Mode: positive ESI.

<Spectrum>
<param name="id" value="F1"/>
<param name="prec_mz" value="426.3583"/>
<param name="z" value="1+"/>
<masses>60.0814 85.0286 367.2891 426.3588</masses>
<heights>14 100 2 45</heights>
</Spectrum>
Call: Composition C25H48NO4+; not identified further. Confidence 1.00. Observed at 6.6 min.
Peak assignments: 60.0814 C3H10N+ | 85.0286 C4H5O2+ | 426.3588 C25H48NO4+ (precursor)

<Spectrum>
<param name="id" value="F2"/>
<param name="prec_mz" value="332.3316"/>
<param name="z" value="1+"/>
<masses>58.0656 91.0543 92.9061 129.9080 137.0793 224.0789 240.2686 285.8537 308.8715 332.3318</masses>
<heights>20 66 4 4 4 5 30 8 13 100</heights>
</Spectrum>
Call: [M]+ of C23H42N: Benzyl-dimethyl-tetradecylammonium, CCCCCCCCCCCCCC[N+](C)(C)Cc1ccccc1, or an isomer much like it. Class: Benzene and substituted derivatives. Confidence 0.93. Observed at 6.7 min.
Peak assignments: 58.0656 C3H8N+ | 91.0543 C7H7+ | 240.2686 C16H34N+ loss of C7H8 | 332.3318 C23H42N+ (precursor)
Candidates for C23H42N [M]+, with the chance of each: Benzyl-dimethyl-tetradecylammonium, CCCCCCCCCCCCCC[N+](C)(C)Cc1ccccc1 (93%) | something else (7%)

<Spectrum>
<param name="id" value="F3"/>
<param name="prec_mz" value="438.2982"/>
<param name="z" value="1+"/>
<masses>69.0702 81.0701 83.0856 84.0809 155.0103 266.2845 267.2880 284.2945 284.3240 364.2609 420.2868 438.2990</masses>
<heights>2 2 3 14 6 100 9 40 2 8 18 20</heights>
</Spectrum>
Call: Lipid LPE O-16:1 (C21H44NO6P, [M+H]+), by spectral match. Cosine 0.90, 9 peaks. Observed at 6.7 min.
Peak assignments: 81.0701 C6H9+ | 83.0856 C6H11+ | 84.0809 C5H10N+ | 155.0103 C3H8O5P+ | 266.2845 C18H36N+ loss of C3H9O6P | 284.2945 C18H38NO+ loss of C3H7O5P | 364.2609 C18H39NO4P+ loss of C3H6O2 | 420.2868 C21H43NO5P+ loss of H2O | 438.2990 C21H45NO6P+ (precursor)

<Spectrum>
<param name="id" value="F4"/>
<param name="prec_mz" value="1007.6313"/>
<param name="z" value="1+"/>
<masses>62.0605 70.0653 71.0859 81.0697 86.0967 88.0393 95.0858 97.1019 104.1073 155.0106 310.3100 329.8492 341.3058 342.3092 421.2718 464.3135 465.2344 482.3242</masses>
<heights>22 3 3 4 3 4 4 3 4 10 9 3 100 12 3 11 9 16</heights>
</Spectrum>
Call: Unassigned. Observed at 6.7 min.

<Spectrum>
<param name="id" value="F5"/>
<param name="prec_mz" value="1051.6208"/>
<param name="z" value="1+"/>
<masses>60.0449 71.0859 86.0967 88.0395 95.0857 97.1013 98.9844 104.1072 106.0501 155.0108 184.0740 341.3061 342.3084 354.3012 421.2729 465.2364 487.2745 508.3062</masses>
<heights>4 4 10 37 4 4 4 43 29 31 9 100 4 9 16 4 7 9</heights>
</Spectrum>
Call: Composition C48H97N2O18P2+; not identified further. Confidence 0.96. Observed at 6.8 min.
Peak assignments: 60.0449 C2H6NO+ | 86.0967 C5H12N+ | 88.0395 C3H6NO2+ | 97.1013 C7H13+ | 104.1072 C5H14NO+ | 106.0501 C3H8NO3+ | 155.0108 C3H8O5P+ | 184.0740 C5H15NO4P+ | 341.3061 C21H41O3+ | 354.3012 C21H40NO3+

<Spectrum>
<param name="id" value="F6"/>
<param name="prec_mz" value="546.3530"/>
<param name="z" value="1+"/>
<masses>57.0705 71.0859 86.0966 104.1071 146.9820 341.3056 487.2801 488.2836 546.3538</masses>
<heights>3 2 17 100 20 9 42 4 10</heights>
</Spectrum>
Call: Composition C26H54NNaO7P+; not identified further. Class: Glycerophospholipids. Confidence 1.00. Observed at 6.8 min.
Peak assignments: 86.0966 C5H12N+ | 104.1071 C5H14NO+ | 146.9820 C2H5NaO4P+ | 341.3056 C21H41O3+ | 487.2801 C23H45NaO7P+ loss of C3H9N | 546.3538 C26H54NNaO7P+ (precursor)

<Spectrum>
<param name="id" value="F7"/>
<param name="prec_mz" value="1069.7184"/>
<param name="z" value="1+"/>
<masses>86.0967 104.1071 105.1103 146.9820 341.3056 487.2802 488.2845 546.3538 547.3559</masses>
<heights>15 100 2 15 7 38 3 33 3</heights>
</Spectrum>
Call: Composition C52H108N2NaO14P2+; not identified further. Class: Glycerophospholipids. Confidence 0.99. Observed at 6.8 min.
Peak assignments: 86.0967 C5H12N+ | 104.1071 C5H14NO+ | 146.9820 C2H5NaO4P+

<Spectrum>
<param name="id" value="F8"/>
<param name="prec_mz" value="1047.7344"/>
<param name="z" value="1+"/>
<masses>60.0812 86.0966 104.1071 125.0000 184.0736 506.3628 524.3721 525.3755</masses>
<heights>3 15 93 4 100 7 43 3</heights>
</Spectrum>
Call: Composition C52H109N2O14P2+; not identified further. Confidence 0.99. Observed at 6.8 min.
Peak assignments: 86.0966 C5H12N+ | 104.1071 C5H14NO+ | 184.0736 C5H15NO4P+

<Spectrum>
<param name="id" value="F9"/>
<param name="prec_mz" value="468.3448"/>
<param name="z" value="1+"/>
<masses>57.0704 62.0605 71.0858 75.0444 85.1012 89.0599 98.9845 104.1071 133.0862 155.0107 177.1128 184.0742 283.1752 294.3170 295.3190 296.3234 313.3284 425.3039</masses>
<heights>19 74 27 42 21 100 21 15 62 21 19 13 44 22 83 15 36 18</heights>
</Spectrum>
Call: Composition C23H51NO6P+; not identified further. Confidence 1.00. Observed at 6.9 min.
Peak assignments: 57.0704 C4H9+ | 62.0605 C2H8NO+ | 71.0858 C5H11+ | 75.0444 C3H7O2+ | 85.1012 C6H13+ | 98.9845 H4O4P+ | 104.1071 C5H14NO+ | 155.0107 C3H8O5P+ | 184.0742 C5H15NO4P+ | 294.3170 C20H40N+ loss of C3H11O6P | 425.3039 C21H46O6P+ loss of C2H5N

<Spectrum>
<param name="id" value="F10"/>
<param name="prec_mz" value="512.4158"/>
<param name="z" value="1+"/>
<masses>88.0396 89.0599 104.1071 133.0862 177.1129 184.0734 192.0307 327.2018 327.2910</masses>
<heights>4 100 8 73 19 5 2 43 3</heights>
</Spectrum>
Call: Likely formula C26H54O8 ([M+NH4]+, ion C26H58NO8+). Confidence 0.96. Observed at 6.9 min.
Peak assignments: 89.0599 C4H9O2+ | 133.0862 C6H13O3+ | 177.1129 C8H17O4+ | 327.2018 C14H31O8+ loss of C12H27N
Candidates for C26H54O8 [M+NH4]+, with the chance of each: Dodecylheptaglycol, CCCCCCCCCCCCOCCOCCOCCOCCOCCOCCOCCO (30%) | CCCCCCCCCCC(C)OCCOCCOCCOCCOCCOCCOCCO (in silico) (5%) | something else (65%)

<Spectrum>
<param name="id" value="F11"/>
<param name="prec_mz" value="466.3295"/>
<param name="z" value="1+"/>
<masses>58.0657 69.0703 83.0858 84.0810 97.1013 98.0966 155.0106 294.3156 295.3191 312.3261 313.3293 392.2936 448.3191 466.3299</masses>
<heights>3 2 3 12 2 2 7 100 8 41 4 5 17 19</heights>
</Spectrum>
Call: Likely formula C23H48NO6P ([M+H]+, ion C23H49NO6P+). Confidence 0.97. Observed at 6.9 min.
Peak assignments: 84.0810 C5H10N+ | 155.0106 C3H8O5P+ | 294.3156 C20H40N+ loss of C3H9O6P | 312.3261 C20H42NO+ loss of C3H7O5P | 392.2936 C20H43NO4P+ loss of C3H6O2 | 448.3191 C23H47NO5P+ loss of H2O | 466.3299 C23H49NO6P+ (precursor)

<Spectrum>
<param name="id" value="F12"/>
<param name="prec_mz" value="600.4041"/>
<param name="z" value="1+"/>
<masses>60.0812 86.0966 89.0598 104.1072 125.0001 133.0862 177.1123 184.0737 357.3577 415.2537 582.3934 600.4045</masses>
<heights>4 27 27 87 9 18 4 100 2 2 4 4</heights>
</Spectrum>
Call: Fragments are those of a lysophosphatidylcholine. Mass fits LPC 24:4, C32H58NO7P, as [M+H]+. The chain is known only by its carbons and double bonds. Observed at 6.9 min.
Peak assignments: 86.0966 C5H12N+ | 104.1072 C5H14NO+ | 125.0001 C2H6O4P+ | 184.0737 C5H15NO4P+ | 582.3934 C32H57NO6P+ loss of H2O | 600.4045 C32H59NO7P+ (precursor)

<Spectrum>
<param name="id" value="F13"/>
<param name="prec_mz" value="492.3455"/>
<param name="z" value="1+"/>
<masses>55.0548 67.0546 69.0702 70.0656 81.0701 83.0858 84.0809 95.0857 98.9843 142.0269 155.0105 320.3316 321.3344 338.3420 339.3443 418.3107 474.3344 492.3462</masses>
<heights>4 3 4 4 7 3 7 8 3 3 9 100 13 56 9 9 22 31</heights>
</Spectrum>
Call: [M+H]+ of LPE O-20:2, C25H50NO6P. Confidence 0.94. Observed at 7.0 min.
Peak assignments: 81.0701 C6H9+ | 84.0809 C5H10N+ | 95.0857 C7H11+ | 155.0105 C3H8O5P+ | 320.3316 C22H42N+ loss of C3H9O6P | 338.3420 C22H44NO+ loss of C3H7O5P | 474.3344 C25H49NO5P+ loss of H2O | 492.3462 C25H51NO6P+ (precursor)

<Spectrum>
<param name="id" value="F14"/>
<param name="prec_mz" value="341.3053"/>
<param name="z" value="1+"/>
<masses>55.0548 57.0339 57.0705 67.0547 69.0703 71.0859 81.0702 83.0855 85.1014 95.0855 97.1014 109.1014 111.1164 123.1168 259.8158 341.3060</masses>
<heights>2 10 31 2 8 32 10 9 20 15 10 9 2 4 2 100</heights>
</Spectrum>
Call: Composition C21H41O3+; not identified further. Confidence 1.00. Observed at 7.1 min.
Peak assignments: 55.0548 C4H7+ | 57.0339 C3H5O+ | 57.0705 C4H9+ | 67.0547 C5H7+ | 69.0703 C5H9+ | 71.0859 C5H11+ | 81.0702 C6H9+ | 83.0855 C6H11+ | 85.1014 C6H13+ | 95.0855 C7H11+ | 97.1014 C7H13+ | 109.1014 C8H13+ | 111.1164 C8H15+ | 123.1168 C9H15+ | 341.3060 C21H41O3+ (precursor)

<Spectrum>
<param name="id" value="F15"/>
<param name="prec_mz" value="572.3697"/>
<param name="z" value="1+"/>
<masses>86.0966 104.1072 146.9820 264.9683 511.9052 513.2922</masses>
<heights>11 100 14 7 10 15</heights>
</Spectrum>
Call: Likely formula C28H56NO7P ([M+Na]+, ion C28H56NNaO7P+). Class: Glycerophospholipids. Confidence 0.97. Observed at 7.1 min.
Peak assignments: 86.0966 C5H12N+ | 104.1072 C5H14NO+ | 146.9820 C2H5NaO4P+

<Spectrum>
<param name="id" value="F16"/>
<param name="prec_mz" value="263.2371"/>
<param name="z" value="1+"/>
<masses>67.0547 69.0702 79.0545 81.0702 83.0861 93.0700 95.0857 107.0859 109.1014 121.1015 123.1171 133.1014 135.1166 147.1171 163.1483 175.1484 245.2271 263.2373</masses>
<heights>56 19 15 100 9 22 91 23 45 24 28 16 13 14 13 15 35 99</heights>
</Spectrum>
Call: Composition C18H31O+; not identified further. Confidence 1.00. Observed at 7.2 min.
Peak assignments: 67.0547 C5H7+ loss of C13H24O | 69.0702 C5H9+ loss of C13H22O | 79.0545 C6H7+ loss of C12H24O | 81.0702 C6H9+ loss of C12H22O | 83.0861 C6H11+ loss of C12H20O | 93.0700 C7H9+ loss of C11H22O | 95.0857 C7H11+ loss of C11H20O | 107.0859 C8H11+ loss of C10H20O | 109.1014 C8H13+ loss of C10H18O | 121.1015 C9H13+ loss of C9H18O | 123.1171 C9H15+ loss of C9H16O | 133.1014 C10H13+ loss of C8H18O | 135.1166 C10H15+ loss of C8H16O | 147.1171 C11H15+ loss of C7H16O | 163.1483 C12H19+ loss of C6H12O | 175.1484 C13H19+ loss of C5H12O | 245.2271 C18H29+ loss of H2O | 263.2373 C18H31O+ (precursor)

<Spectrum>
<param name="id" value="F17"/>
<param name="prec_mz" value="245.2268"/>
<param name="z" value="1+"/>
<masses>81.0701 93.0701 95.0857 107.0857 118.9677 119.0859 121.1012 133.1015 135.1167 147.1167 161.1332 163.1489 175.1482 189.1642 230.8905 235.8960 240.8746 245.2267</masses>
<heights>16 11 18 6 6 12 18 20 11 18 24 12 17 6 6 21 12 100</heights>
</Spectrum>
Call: Composition C18H29+; not identified further. Confidence 0.96. Observed at 7.2 min.
Peak assignments: 81.0701 C6H9+ loss of C12H20 | 93.0701 C7H9+ loss of C11H20 | 95.0857 C7H11+ loss of C11H18 | 107.0857 C8H11+ loss of C10H18 | 119.0859 C9H11+ loss of C9H18 | 121.1012 C9H13+ loss of C9H16 | 133.1015 C10H13+ loss of C8H16 | 135.1167 C10H15+ loss of C8H14 | 147.1167 C11H15+ loss of C7H14 | 161.1332 C12H17+ loss of C6H12 | 163.1489 C12H19+ loss of C6H10 | 175.1482 C13H19+ loss of C5H10 | 189.1642 C14H21+ loss of C4H8 | 245.2267 C18H29+ (precursor)
Candidates for C18H30O [M+H-H2O]+, with the chance of each: octadeca-7,9,12,15-tetraen-6-ol, CCC=CCC=CCC=CC=CC(O)CCCCC (14%) | octadeca-4,6,9,12-tetraen-3-ol, CCCCCC=CCC=CCC=CC=CC(O)CC (9%) | something else (77%)

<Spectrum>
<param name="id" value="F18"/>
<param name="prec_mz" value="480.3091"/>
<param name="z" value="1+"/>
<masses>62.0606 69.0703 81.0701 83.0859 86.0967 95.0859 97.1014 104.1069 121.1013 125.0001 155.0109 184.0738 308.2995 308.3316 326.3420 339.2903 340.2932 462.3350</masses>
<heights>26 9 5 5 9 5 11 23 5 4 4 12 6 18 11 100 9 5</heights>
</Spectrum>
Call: Composition C23H47NO7P+; not identified further. Confidence 1.00. Observed at 7.2 min.
Peak assignments: 62.0606 C2H8NO+ | 69.0703 C5H9+ | 81.0701 C6H9+ | 83.0859 C6H11+ | 86.0967 C5H12N+ | 95.0859 C7H11+ | 97.1014 C7H13+ | 104.1069 C5H14NO+ | 121.1013 C9H13+ | 155.0109 C3H8O5P+ | 184.0738 C5H15NO4P+ | 308.3316 C21H42N+ loss of C2H5O7P | 326.3420 C21H44NO+ loss of C2H3O6P | 339.2903 C21H39O3+ loss of C2H8NO4P

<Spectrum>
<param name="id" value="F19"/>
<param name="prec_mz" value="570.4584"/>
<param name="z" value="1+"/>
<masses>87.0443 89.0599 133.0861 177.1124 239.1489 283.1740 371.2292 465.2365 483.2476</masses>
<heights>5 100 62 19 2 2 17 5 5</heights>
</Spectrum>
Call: Likely formula C29H60O9 ([M+NH4]+, ion C29H64NO9+). Confidence 0.95. Observed at 7.2 min.
Peak assignments: 87.0443 C4H7O2+ | 89.0599 C4H9O2+ | 133.0861 C6H13O3+ | 177.1124 C8H17O4+ | 371.2292 C16H35O9+ loss of C13H29N
Candidates for C29H60O9 [M+NH4]+, with the chance of each: CCCCCCCCCCCC(C)OCCOCCOCCOCCOCCOCCOCCOCCO (26%) | CCCCCCCCCCCCCOCCOCCOCCOCCOCCOCCOCCOCCO (14%) | CCCCCCCCCCC(CC)OCCOCCOCCOCCOCCOCCOCCOCCO (in silico) (4%) | CCCCCCC(CCCCCC)OCCOCCOCCOCCOCCOCCOCCOCCO (in silico) (3%) | something else (53%)

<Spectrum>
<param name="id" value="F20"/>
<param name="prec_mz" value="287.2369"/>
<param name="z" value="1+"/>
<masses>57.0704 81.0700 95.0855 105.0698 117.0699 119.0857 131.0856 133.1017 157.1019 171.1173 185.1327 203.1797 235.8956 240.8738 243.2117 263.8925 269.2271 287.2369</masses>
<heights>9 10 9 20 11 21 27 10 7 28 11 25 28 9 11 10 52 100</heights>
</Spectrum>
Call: Composition C20H31O+; not identified further. Confidence 1.00. Observed at 7.3 min.
Peak assignments: 57.0704 C4H9+ | 81.0700 C6H9+ | 95.0855 C7H11+ loss of C13H20O | 105.0698 C8H9+ loss of C12H22O | 117.0699 C9H9+ loss of C11H22O | 119.0857 C9H11+ loss of C11H20O | 131.0856 C10H11+ loss of C10H20O | 133.1017 C10H13+ loss of C10H18O | 157.1019 C12H13+ loss of C8H18O | 171.1173 C13H15+ loss of C7H16O | 185.1327 C14H17+ loss of C6H14O | 203.1797 C15H23+ loss of C5H8O | 243.2117 C18H27+ loss of C2H4O | 269.2271 C20H29+ loss of H2O | 287.2369 C20H31O+ (precursor)
Candidates for C20H32O2 [M+H-H2O]+, with the chance of each: 6-(4-octylphenyl)hexanoic acid, CCCCCCCCc1ccc(CCCCCC(=O)O)cc1 (10%) | CCCCCCC=CC1CC=CC1CC=CCCCC(=O)O (7%) | 6-(7-heptylcyclohepta-2,5-dien-1-yl)hex-5-enoic acid, CCCCCCCC1C=CCC=CC1C=CCCCC(=O)O (6%) | something else (77%)

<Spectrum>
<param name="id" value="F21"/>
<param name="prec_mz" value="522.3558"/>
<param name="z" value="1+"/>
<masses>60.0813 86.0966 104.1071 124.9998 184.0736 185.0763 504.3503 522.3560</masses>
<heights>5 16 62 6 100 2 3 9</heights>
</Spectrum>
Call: Lipid: LPC 18:1 (C26H52NO7P, [M+H]+). Observed at 7.3 min.
Peak assignments: 60.0813 C3H10N+ | 86.0966 C5H12N+ | 104.1071 C5H14NO+ | 124.9998 C2H6O4P+ | 184.0736 C5H15NO4P+ | 522.3560 C26H53NO7P+ (precursor)

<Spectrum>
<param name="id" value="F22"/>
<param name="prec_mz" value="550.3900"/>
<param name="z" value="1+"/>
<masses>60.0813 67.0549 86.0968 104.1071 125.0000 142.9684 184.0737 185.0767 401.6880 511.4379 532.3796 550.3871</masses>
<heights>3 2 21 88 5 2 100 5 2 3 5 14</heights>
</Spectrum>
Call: Composition C28H57NO7P+; not identified further. Confidence 1.00. Observed at 7.3 min.
Peak assignments: 86.0968 C5H12N+ | 104.1071 C5H14NO+ | 125.0000 C2H6O4P+ | 184.0737 C5H15NO4P+ | 550.3871 C28H57NO7P+ (precursor)

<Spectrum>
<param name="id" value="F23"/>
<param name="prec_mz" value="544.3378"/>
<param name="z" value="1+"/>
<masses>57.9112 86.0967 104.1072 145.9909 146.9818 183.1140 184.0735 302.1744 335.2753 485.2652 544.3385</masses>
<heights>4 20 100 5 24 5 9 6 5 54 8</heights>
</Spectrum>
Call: Likely formula C26H52NO7P ([M+Na]+, ion C26H52NNaO7P+). Class: Glycerophospholipids. Confidence 0.98. Observed at 7.3 min.
Peak assignments: 86.0967 C5H12N+ | 104.1072 C5H14NO+ | 146.9818 C2H5NaO4P+ | 302.1744 C11H29NO6P+ | 485.2652 C23H43NaO7P+ loss of C3H9N | 544.3385 C26H52NNaO7P+ (precursor)

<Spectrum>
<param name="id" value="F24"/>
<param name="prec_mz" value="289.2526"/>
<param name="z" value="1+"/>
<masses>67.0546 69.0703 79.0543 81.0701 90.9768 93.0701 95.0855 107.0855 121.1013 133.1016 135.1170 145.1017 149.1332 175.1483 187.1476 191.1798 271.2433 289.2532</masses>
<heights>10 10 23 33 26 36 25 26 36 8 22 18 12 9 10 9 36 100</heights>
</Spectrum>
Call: Composition C20H33O+; not identified further. Confidence 1.00. Observed at 7.5 min.
Peak assignments: 67.0546 C5H7+ | 69.0703 C5H9+ | 79.0543 C6H7+ | 81.0701 C6H9+ | 93.0701 C7H9+ loss of C13H24O | 95.0855 C7H11+ loss of C13H22O | 107.0855 C8H11+ loss of C12H22O | 121.1013 C9H13+ loss of C11H20O | 133.1016 C10H13+ loss of C10H20O | 135.1170 C10H15+ loss of C10H18O | 145.1017 C11H13+ loss of C9H20O | 149.1332 C11H17+ loss of C9H16O | 175.1483 C13H19+ loss of C7H14O | 187.1476 C14H19+ loss of C6H14O | 191.1798 C14H23+ loss of C6H10O | 271.2433 C20H31+ loss of H2O | 289.2532 C20H33O+ (precursor)

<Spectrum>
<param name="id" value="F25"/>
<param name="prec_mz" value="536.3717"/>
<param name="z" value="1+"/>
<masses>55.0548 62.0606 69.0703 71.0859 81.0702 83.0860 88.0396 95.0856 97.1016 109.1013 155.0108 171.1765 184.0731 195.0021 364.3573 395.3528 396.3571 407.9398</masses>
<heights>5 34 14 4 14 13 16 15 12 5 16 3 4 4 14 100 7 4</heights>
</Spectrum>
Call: lysophosphatidylethanolamine; LPE 22:1; C27H54NO7P; [M+H]+. Observed at 7.5 min.
Peak assignments: 55.0548 C4H7+ | 62.0606 C2H8NO+ | 69.0703 C5H9+ | 81.0702 C6H9+ | 83.0860 C6H11+ | 88.0396 C3H6NO2+ | 95.0856 C7H11+ | 97.1016 C7H13+ | 109.1013 C8H13+ | 155.0108 C3H8O5P+ | 364.3573 C24H46NO+ loss of C3H9O6P | 395.3528 C25H47O3+ loss of C2H8NO4P

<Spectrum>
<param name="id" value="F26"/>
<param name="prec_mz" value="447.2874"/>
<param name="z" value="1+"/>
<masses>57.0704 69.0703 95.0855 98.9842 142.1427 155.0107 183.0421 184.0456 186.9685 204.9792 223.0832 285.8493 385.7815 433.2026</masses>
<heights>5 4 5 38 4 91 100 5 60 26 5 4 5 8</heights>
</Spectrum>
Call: Composition C28H40NaO3+; not identified further. This ion alone may not settle the call. Confidence 0.95. Observed at 7.5 min.
Peak assignments: 57.0704 C4H9+ | 69.0703 C5H9+ | 95.0855 C7H11+ | 183.0421 C10H8NaO2+

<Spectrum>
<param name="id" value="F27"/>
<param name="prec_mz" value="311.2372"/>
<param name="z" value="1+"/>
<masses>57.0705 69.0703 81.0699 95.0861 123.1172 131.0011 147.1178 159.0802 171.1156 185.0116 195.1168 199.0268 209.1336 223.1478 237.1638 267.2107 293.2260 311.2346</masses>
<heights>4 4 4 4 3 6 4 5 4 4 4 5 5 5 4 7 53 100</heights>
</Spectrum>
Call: Unassigned. Observed at 7.6 min.

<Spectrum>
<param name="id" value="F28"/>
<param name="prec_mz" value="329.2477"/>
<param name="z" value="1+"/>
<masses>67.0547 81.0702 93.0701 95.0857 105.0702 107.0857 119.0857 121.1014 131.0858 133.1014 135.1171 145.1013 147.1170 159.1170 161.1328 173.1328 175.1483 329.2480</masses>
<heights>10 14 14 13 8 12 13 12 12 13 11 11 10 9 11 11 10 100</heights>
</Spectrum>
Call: Composition C22H33O2+; not identified further. Confidence 1.00. Observed at 7.6 min.
Peak assignments: 67.0547 C5H7+ | 81.0702 C6H9+ | 93.0701 C7H9+ | 95.0857 C7H11+ | 105.0702 C8H9+ | 107.0857 C8H11+ | 119.0857 C9H11+ | 121.1014 C9H13+ | 131.0858 C10H11+ loss of C12H22O2 | 133.1014 C10H13+ loss of C12H20O2 | 135.1171 C10H15+ loss of C12H18O2 | 145.1013 C11H13+ loss of C11H20O2 | 147.1170 C11H15+ loss of C11H18O2 | 159.1170 C12H15+ loss of C10H18O2 | 161.1328 C12H17+ loss of C10H16O2 | 173.1328 C13H17+ loss of C9H16O2 | 175.1483 C13H19+ loss of C9H14O2 | 329.2480 C22H33O2+ (precursor)

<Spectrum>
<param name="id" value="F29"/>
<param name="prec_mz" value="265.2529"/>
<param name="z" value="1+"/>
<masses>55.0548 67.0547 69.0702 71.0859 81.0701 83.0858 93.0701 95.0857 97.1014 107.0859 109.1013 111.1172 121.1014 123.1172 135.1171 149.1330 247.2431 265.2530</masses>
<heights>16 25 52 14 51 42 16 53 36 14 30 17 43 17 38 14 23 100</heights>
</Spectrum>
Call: Composition C18H33O+; not identified further. Confidence 1.00. Observed at 7.7 min.
Peak assignments: 55.0548 C4H7+ | 67.0547 C5H7+ loss of C13H26O | 69.0702 C5H9+ loss of C13H24O | 71.0859 C5H11+ loss of C13H22O | 81.0701 C6H9+ loss of C12H24O | 83.0858 C6H11+ loss of C12H22O | 93.0701 C7H9+ loss of C11H24O | 95.0857 C7H11+ loss of C11H22O | 97.1014 C7H13+ loss of C11H20O | 107.0859 C8H11+ loss of C10H22O | 109.1013 C8H13+ loss of C10H20O | 111.1172 C8H15+ loss of C10H18O | 121.1014 C9H13+ loss of C9H20O | 123.1172 C9H15+ loss of C9H18O | 135.1171 C10H15+ loss of C8H18O | 149.1330 C11H17+ loss of C7H16O | 247.2431 C18H31+ loss of H2O | 265.2530 C18H33O+ (precursor)

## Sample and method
Source: Mus musculus
Mass spectrometer: Q Exactive
Preparation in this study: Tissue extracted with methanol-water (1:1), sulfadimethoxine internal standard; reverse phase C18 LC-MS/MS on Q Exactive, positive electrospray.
Extract: methanol-water (1:1)
Method: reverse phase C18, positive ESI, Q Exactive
Project: ABX 3D Mouse Plates 1-16
